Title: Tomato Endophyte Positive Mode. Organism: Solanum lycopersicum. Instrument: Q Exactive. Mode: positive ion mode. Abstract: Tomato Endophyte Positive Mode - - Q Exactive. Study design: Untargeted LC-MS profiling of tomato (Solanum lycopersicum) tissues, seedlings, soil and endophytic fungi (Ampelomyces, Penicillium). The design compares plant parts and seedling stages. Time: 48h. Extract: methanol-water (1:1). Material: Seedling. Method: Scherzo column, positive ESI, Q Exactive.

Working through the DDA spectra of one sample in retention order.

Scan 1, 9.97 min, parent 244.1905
small (below 5%) | 79.0544 / 97.0646 [C6H9O+] / 98.9752 / 111.0803 / 116.9861 / 123.1169 / 143.0730 / 171.0230 / 173.1318 / 208.1699 [C13H22NO+]
medium (5-25%) | 81.0700 [C6H9+] / 83.0856 [C6H11+] / 93.0699 [C7H9+] / 95.0855 [C7H11+] / 97.1013 [C7H13+] / 107.0855 [C8H11+] / 121.1011 / 156.0805 / 163.1482 [C12H19+] / 181.1587 [C12H21O+]
large (above 25% of base peak) | 180.1746 [C12H22N+] / 226.1803 [C13H24NO2+]
Ion C13H26NO3+, likely [M+H]+ of C13H25NO3; structure open. Class: Fatty Acyls. Confidence 0.96.
Ranked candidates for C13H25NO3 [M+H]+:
  13-amino-13-oxotridecanoic acid, NC(=O)CCCCCCCCCCCC(=O)O (in silico), p=0.21
  not listed, p=0.79

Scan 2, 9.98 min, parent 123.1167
small (below 5%) | 79.0180 / 88.0232 / 100.0243
medium (5-25%) | 79.0544 [C6H7+] / 95.0855 [C7H11+]
large (above 25% of base peak) | 81.0700 [C6H9+] / 123.1168 [C9H15+ (precursor)]
The ion is C9H15+. Confidence 1.00.

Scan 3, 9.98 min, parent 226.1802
medium (5-25%) | 79.0544 [C6H7+] / 93.0699 [C7H9+] / 97.0648 [C6H9O+] / 97.1012 [C7H13+] / 100.0758 [C5H10NO+] / 107.0855 [C8H11+] / 109.1011 [C8H13+] / 111.0805 [C7H11O+] / 114.0914 [C6H12NO+] / 121.1012 / 124.1121 [C8H14N+] / 131.0854 [C10H11+] / 138.1278 [C9H16N+] / 173.1325 [C13H17+] / 181.1584 [C12H21O+] / 198.1853
large (above 25% of base peak) | 81.0700 [C6H9+] / 83.0856 [C6H11+] / 95.0855 [C7H11+] / 163.1482 [C12H19+] / 180.1747 [C12H22N+] / 226.1803 [C13H24NO2+ (precursor)]
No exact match. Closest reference: Brassylic acid, O=C(O)CCCCCCCCCCCC(=O)O ([M+H-H2O]+ 227.1642), shifted by -0.9840 (+HN -O). That gives C13H24NO2+. Reads as O replaced by NH (such as acid to amide). Treat the relationship as a lead only. Possibly an in-source product of 1.

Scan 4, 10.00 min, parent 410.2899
medium (5-25%) | 72.0810 [C4H10N+] / 79.0545 [C6H7+] / 81.0701 [C6H9+] / 91.0542 [C7H7+] / 93.0699 [C7H9+] / 95.0855 [C7H11+] / 97.1012 [C7H13+] / 107.0856 [C8H11+] / 109.1012 [C8H13+] / 119.0854 [C9H11+] / 194.1175 [C11H16NO2+] / 236.1646 [C14H22NO2+] / 238.1803 [C14H24NO2+] / 254.1749 [C14H24NO3+] / 256.1912 [C14H26NO3+] / 269.1056 / 346.2744 [C22H36NO2+] / 351.1845 / 387.2057
large (above 25% of base peak) | 364.2849 [C22H38NO3+] / 369.1948 / 410.2908 [C23H40NO5+ (precursor)]
The ion is C23H40NO5+. Confidence 0.98.

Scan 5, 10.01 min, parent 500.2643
small (below 5%) | 81.0700 [C6H9+] / 91.0542 [C7H7+] / 148.0755 [C9H10NO+] / 199.1120 [C14H15O+] / 235.1904 [C12H27O4+]
medium (5-25%) | 105.0699 [C8H9+] / 117.0699 [C9H9+] / 119.0856 [C9H11+] / 140.0340 [C6H6NO3+] / 145.1013 [C11H13+] / 147.0805 [C10H11O+] / 165.0910 [C10H13O2+] / 183.1172 [C14H15+] / 214.0705 [C9H12NO5+] / 218.0814 [C12H12NO3+] / 221.1534 [C14H21O2+] / 243.1379 [C16H19O2+] / 281.1894 [C20H25O+] / 292.1176 [C15H18NO5+] / 325.2157 [C22H29O2+]
large (above 25% of base peak) | 266.1021 [C13H16NO5+] / 299.2000 [C20H27O2+]
The ion is C28H38NO7+. Confidence 0.94.

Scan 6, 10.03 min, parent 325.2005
large (above 25% of base peak) | 79.0543 [C6H7+] / 81.0699 [C6H9+] / 91.0542 [C7H7+] / 93.0699 [C7H9+] / 95.0492 [C6H7O+] / 95.0855 [C7H11+] / 97.0648 [C6H9O+] / 107.0855 [C8H11+] / 109.0646 [C7H9O+] / 119.0854 [C9H11+] / 121.0649 [C8H9O+] / 121.1011 / 131.0855 [C10H11+] / 135.0803 [C9H11O+] / 145.1013 [C11H13+] / 191.1066 [C12H15O2+] / 243.1379 [C16H19O2+] / 261.1483 [C16H21O3+] / 279.1589 [C16H23O4+] / 289.1794 [C18H25O3+] / 307.1893 [C18H27O4+] / 325.2006 [C18H29O5+ (precursor)]
The ion is C18H29O5+. Confidence 0.99.

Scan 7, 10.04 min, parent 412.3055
medium (5-25%) | 79.0544 [C6H7+] / 81.0336 / 81.0700 [C6H9+] / 83.0856 [C6H11+] / 93.0699 [C7H9+] / 95.0491 / 95.0856 [C7H11+] / 97.1012 [C7H13+] / 105.0699 [C8H9+] / 107.0855 [C8H11+] / 109.1012 [C8H13+] / 125.0961 [C8H13O+] / 151.1118 / 165.1275 / 348.2901
large (above 25% of base peak) | 72.0810 [C4H10N+] / 118.0862 [C5H12NO2+] / 277.2159 [C18H29O2+] / 295.2262 [C18H31O3+] / 366.3004 [C22H40NO3+] / 394.2954 [C23H40NO4+] / 412.3058 [C23H42NO5+ (precursor)]
Level 3: related to FA 18:3 amide of norvaline, with +H2O2 (+34.0055 Da). Ion C23H42NO5+, neutral C23H41NO5. Treat the relationship as a lead only.

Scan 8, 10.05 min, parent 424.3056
medium (5-25%) | 79.0544 [C6H7+] / 81.0700 [C6H9+] / 91.0542 [C7H7+] / 93.0698 [C7H9+] / 95.0854 [C7H11+] / 97.1012 [C7H13+] / 105.0699 [C8H9+] / 107.0855 [C8H11+] / 119.0855 [C9H11+] / 125.0961 [C8H13O+] / 145.1012 [C11H13+] / 147.1165 [C11H15+] / 149.0961 [C10H13O+] / 163.1117 [C11H15O+] / 223.1330 [C13H19O3+] / 275.2001 [C18H27O2+] / 406.2955 [C24H40NO4+]
large (above 25% of base peak) | 86.0965 [C5H12N+] / 95.0491 [C6H7O+] / 132.1019 [C6H14NO2+] / 378.3004 [C23H40NO3+] / 424.3055 [C24H42NO5+ (precursor)]
Ion C24H42NO5+, likely [M+H]+ of C24H41NO5; structure open. Class: Carboxylic acids and derivatives. Confidence 0.83.

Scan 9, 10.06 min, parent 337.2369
medium (5-25%) | 91.0542 [C7H7+] / 105.0698 [C8H9+] / 107.0492 [C7H7O+] / 119.0855 [C9H11+] / 121.1011 / 123.0804 [C8H11O+] / 131.0854 [C10H11+] / 135.0804 [C9H11O+] / 145.1013 [C11H13+] / 319.2268 [C20H31O3+]
large (above 25% of base peak) | 79.0544 [C6H7+] / 81.0700 [C6H9+] / 93.0698 [C7H9+] / 95.0491 [C6H7O+] / 95.0855 [C7H11+] / 99.0804 [C6H11O+] / 107.0854 [C8H11+] / 109.0648 [C7H9O+] / 127.0753 [C7H11O2+] / 273.1847 / 291.1949 / 337.2369 [C20H33O4+ (precursor)]
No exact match. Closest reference: FA 18:3;O2 ([M+H-H2O]+ 293.2111), shifted by +44.0262 (+C2H4O). Ion formula C20H33O4+. The formula is firmer than the structure.

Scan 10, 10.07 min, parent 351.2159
medium (5-25%) | 79.0544 [C6H7+] / 91.0542 [C7H7+] / 93.0699 [C7H9+] / 95.0855 [C7H11+] / 97.1012 [C7H13+] / 105.0699 [C8H9+] / 107.0855 [C8H11+] / 109.0648 [C7H9O+] / 109.1012 [C8H13+] / 121.0649 [C8H9O+] / 123.0804 [C8H11O+] / 125.0961 [C8H13O+] / 135.0804 [C9H11O+] / 151.0754 [C9H11O2+] / 259.1691 [C17H23O2+] / 277.1796 [C17H25O3+] / 287.1637 [C18H23O3+] / 305.1743 [C18H25O4+] / 333.2056 [C20H29O4+]
large (above 25% of base peak) | 81.0700 [C6H9+] / 137.0597 [C8H9O2+] / 351.2149 [C20H31O5+ (precursor)]
The ion is C20H31O5+. Confidence 1.00.

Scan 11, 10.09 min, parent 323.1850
large (above 25% of base peak) | 79.0544 [C6H7+] / 81.0700 [C6H9+] / 91.0543 [C7H7+] / 93.0699 [C7H9+] / 95.0856 [C7H11+] / 97.1012 [C7H13+] / 107.0492 [C7H7O+] / 107.0856 [C8H11+] / 109.0648 [C7H9O+] / 109.1013 [C8H13+] / 121.0649 [C8H9O+] / 121.1011 / 123.0804 [C8H11O+] / 125.0961 [C8H13O+] / 131.0858 [C10H11+] / 135.0805 [C9H11O+] / 149.0959 [C10H13O+] / 151.0754 [C9H11O2+] / 259.1690 [C17H23O2+] / 287.1638 [C18H23O3+] / 305.1745 [C18H25O4+] / 323.1848 [C18H27O5+ (precursor)]
The ion is C18H27O5+. Confidence 0.99.

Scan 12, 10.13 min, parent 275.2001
medium (5-25%) | 79.0544 [C6H7+] / 81.0700 [C6H9+] / 93.0699 [C7H9+] / 95.0855 [C7H11+] / 107.0855 [C8H11+] / 117.0698 [C9H9+] / 121.1012 / 131.0855 [C10H11+] / 147.1168 [C11H15+] / 159.1169 [C12H15+] / 173.1325 [C13H17+] / 187.1481 [C14H19+] / 211.1482 [C16H19+] / 229.1588 [C16H21O+] / 239.1797 [C18H23+] / 257.1898 [C18H25O+]
large (above 25% of base peak) | 91.0542 [C7H7+] / 105.0699 [C8H9+] / 119.0856 [C9H11+] / 133.1012 [C10H13+] / 145.1012 [C11H13+] / 275.2002 [C18H27O2+ (precursor)]
The ion is C18H27O2+. Class: Fatty Acyls. Confidence 1.00.

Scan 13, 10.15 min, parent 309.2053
small (below 5%) | 79.0544 [C6H7+] / 81.0700 [C6H9+] / 91.0542 [C7H7+] / 107.0491 [C7H7O+] / 107.0855 [C8H11+] / 119.0856 [C9H11+] / 175.1118 [C12H15O+]
medium (5-25%) | 83.0493 [C5H7O+] / 93.0699 [C7H9+] / 95.0491 [C6H7O+] / 95.0855 [C7H11+] / 97.0648 [C6H9O+] / 99.0440 [C5H7O2+] / 109.1012 [C8H13+] / 137.0961 [C9H13O+] / 149.0962 [C10H13O+] / 153.0910 [C9H13O2+] / 161.0961 [C11H13O+] / 273.1846 / 291.1950 [C18H27O3+] / 309.2051 [C18H29O4+ (precursor)]
large (above 25% of base peak) | 111.0441 [C6H7O2+]
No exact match. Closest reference: FA 18:3;O2 ([M+H-H2O]+ 293.2111), shifted by +15.9949 (+O). That gives C18H29O4+. The scaffold is a hypothesis.

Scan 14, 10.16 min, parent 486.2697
small (below 5%) | 107.0855 [C8H11+] / 447.3482
medium (5-25%) | 71.0858 [C5H11+] / 79.0544 [C6H7+] / 81.0700 [C6H9+] / 91.0541 [C7H7+] / 93.0699 [C7H9+] / 95.0856 [C7H11+] / 99.0805 [C6H11O+] / 109.1011 [C8H13+] / 119.0858 [C9H11+] / 139.1117 [C9H15O+] / 173.1175 [C9H17O3+] / 177.1279 [C12H17O+] / 275.2003 [C18H27O2+] / 294.2142 / 432.2396 [C24H34NO6+] / 450.2491 [C24H36NO7+] / 468.2596 [C24H38NO8+] / 486.2693 [C24H40NO9+ (precursor)]
large (above 25% of base peak) | 151.1118 [C10H15O+] / 293.2107 [C18H29O3+]
The ion is C24H40NO9+. Confidence 0.92.

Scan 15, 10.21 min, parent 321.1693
medium (5-25%) | 79.0544 [C6H7+] / 81.0700 [C6H9+] / 91.0542 [C7H7+] / 93.0699 [C7H9+] / 95.0855 [C7H11+] / 107.0490 [C7H7O+] / 107.0855 [C8H11+] / 119.0855 [C9H11+] / 121.0649 [C8H9O+] / 121.1012 / 137.0596 [C8H9O2+] / 149.0963 [C10H13O+] / 163.0390 [C9H7O3+] / 181.0496 [C9H9O4+] / 247.1692 [C16H23O2+] / 275.1991 / 293.1741 [C17H25O4+] / 303.1583 [C18H23O4+]
large (above 25% of base peak) | 109.0648 [C7H9O+] / 135.0440 [C8H7O2+] / 151.0754 [C9H11O2+] / 275.1641 [C17H23O3+]
The ion is C18H25O5+. Confidence 0.98.

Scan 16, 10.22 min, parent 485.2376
medium (5-25%) | 79.0544 [C6H7+] / 81.0700 [C6H9+] / 83.0857 [C6H11+] / 91.0543 [C7H7+] / 93.0699 [C7H9+] / 95.0492 [C6H7O+] / 105.0698 [C8H9+] / 107.0857 [C8H11+] / 109.1012 [C8H13+] / 119.0857 [C9H11+] / 123.0806 [C8H11O+] / 133.1014 [C10H13+] / 137.0962 [C9H13O+] / 139.1116 [C9H15O+] / 155.1067 [C9H15O2+] / 177.1277 [C12H17O+] / 439.2325 [C23H35O8+] / 447.3472
large (above 25% of base peak) | 95.0855 [C7H11+] / 151.1119 [C10H15O+] / 275.2003 [C18H27O2+] / 293.2107 [C18H29O3+]
The ion is C24H37O10+. Confidence 0.94.

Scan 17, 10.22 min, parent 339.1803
medium (5-25%) | 79.0544 [C6H7+] / 81.0701 [C6H9+] / 91.0543 [C7H7+] / 93.0699 [C7H9+] / 95.0855 [C7H11+] / 107.0855 [C8H11+] / 109.0648 [C7H9O+] / 119.0856 [C9H11+] / 121.0648 [C8H9O+] / 121.1012 / 123.0805 [C8H11O+] / 137.0596 [C8H9O2+] / 147.0805 [C10H11O+] / 149.0962 [C10H13O+] / 181.0496 [C9H9O4+] / 247.1692 [C16H23O2+] / 303.1588 [C18H23O4+] / 321.1696 [C18H25O5+]
large (above 25% of base peak) | 135.0440 [C8H7O2+] / 151.0755 [C9H11O2+] / 275.1640 [C17H23O3+] / 293.1743 [C17H25O4+]
The ion is C18H27O6+. Confidence 0.99.

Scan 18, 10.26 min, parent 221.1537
medium (5-25%) | 95.0491 [C6H7O+] / 95.0855 [C7H11+] / 121.1012 / 123.0805 [C8H11O+] / 131.0855 [C10H11+] / 133.1012 [C10H13+] / 143.0853 [C11H11+] / 147.1169 [C11H15+] / 159.1169 [C12H15+] / 175.1115 [C12H15O+] / 175.1482 [C13H19+] / 185.1326 [C14H17+] / 203.1432 [C14H19O+]
large (above 25% of base peak) | 79.0544 [C6H7+] / 81.0700 [C6H9+] / 91.0542 [C7H7+] / 93.0699 [C7H9+] / 105.0699 [C8H9+] / 107.0855 [C8H11+] / 119.0855 [C9H11+] / 161.1325 [C12H17+] / 221.1535 [C14H21O2+ (precursor)]
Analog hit: Walleminone | C=C1CC(O)C(O)C(C)C(=O)CC2C1CC2(C)C | [M+H-H2O]+ | delta -14.0157 | -CH2. Ion formula C14H21O2+. The scaffold is a hypothesis.

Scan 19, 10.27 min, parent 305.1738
medium (5-25%) | 79.0545 [C6H7+] / 81.0701 [C6H9+] / 92.0575 / 93.0698 [C7H9+] / 95.0491 [C6H7O+] / 95.0855 [C7H11+] / 105.0701 [C8H9+] / 107.0856 [C8H11+] / 109.0648 [C7H9O+] / 109.1012 [C8H13+] / 119.0855 [C9H11+] / 121.1012 / 135.0805 [C9H11O+] / 149.0598 [C9H9O2+] / 175.0753 [C11H11O2+] / 179.0706 [C10H11O3+] / 213.2406 / 259.1689 [C17H23O2+] / 287.1636 [C18H23O3+]
large (above 25% of base peak) | 91.0542 [C7H7+] / 212.2373 / 305.1735 [C18H25O4+ (precursor)]
The ion is C18H25O4+. Confidence 0.99.

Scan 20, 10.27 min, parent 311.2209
medium (5-25%) | 79.0544 [C6H7+] / 81.0700 [C6H9+] / 83.0493 [C5H7O+] / 91.0542 [C7H7+] / 93.0699 [C7H9+] / 95.0491 [C6H7O+] / 119.0855 [C9H11+] / 133.1011 [C10H13+] / 137.0962 [C9H13O+] / 155.1069 / 161.0963 [C11H13O+] / 173.1174 / 177.1274 [C12H17O+] / 311.2213 [C18H31O4+ (precursor)]
large (above 25% of base peak) | 71.0858 [C5H11+] / 95.0855 [C7H11+] / 99.0804 [C6H11O+] / 109.1011 [C8H13+] / 139.1117 [C9H15O+] / 151.1117 [C10H15O+] / 275.2000 / 293.2104 [C18H29O3+]
Level 3: related to FA 18:3;O, with +O (+15.9949 Da). Ion C18H31O4+, neutral C18H30O4. The formula is firmer than the structure.
